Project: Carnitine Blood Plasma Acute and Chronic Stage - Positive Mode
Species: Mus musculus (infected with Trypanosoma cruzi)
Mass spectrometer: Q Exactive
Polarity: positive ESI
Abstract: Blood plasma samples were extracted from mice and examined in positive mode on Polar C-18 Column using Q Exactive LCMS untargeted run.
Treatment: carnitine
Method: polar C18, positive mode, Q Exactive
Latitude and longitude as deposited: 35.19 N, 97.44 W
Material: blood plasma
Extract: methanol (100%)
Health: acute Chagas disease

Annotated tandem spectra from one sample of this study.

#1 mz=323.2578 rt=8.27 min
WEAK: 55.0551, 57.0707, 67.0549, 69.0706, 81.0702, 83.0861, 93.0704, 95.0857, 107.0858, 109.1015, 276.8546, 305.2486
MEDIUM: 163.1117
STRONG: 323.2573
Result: Main product ions: 305.2486 C20H33O2+, 163.1117 C11H15O+, 107.0858 C8H11+, 95.0857 C7H11+, 81.0702 C6H9+, 69.0706 C5H9+. Composition C20H35O3+; not identified further.

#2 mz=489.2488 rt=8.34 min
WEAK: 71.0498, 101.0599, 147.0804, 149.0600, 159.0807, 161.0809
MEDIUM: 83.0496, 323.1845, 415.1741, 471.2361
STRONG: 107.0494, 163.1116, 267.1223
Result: Fragments: 163.1116 C11H15O+, 149.0600 C9H9O2+, 147.0804 C10H11O+, 107.0494 C7H7O+, 83.0496 C5H7O+, 71.0498 C4H7O+. Ion C27H37O8+, likely [M+H]+ of C27H36O8; structure open.
Ranked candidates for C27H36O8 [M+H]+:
  CC(C)(C)c1cc(CCC(=O)OCC(CO)(CO)COC(=O)CCc2ccc(O)cc2)ccc1O (in silico): 0.19
  something else: 0.81

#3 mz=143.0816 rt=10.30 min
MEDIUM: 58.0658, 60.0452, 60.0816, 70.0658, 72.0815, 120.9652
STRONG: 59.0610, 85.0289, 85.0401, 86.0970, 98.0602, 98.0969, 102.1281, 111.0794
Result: Fragments: 98.0602 C5H8NO+, 85.0401 C3H5N2O+, 85.0289 C4H5O2+, 59.0610 C2H7N2+. Composition C6H11N2O2+; not identified further.

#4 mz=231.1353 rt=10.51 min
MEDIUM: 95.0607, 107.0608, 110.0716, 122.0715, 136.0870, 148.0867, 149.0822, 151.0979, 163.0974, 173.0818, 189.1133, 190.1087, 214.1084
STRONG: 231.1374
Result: Composition C11H15N6+; not identified further. This ion alone may not settle the call.

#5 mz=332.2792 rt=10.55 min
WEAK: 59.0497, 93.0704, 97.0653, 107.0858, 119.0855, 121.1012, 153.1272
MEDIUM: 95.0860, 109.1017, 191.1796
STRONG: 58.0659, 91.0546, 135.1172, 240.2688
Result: Peaks explained: 240.2688 C16H34N+, 135.1172 C10H15+, 95.0860 C7H11+, 91.0546 C7H7+. Level 4: C18H38NO4+.

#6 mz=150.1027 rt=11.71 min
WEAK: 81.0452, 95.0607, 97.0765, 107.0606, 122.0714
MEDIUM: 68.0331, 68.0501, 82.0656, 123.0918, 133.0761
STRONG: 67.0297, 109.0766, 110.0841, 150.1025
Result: Peaks explained: 109.0766 C6H9N2+, 68.0501 C4H6N+, 67.0297 C3H3N2+. Composition C8H12N3+; not identified further.
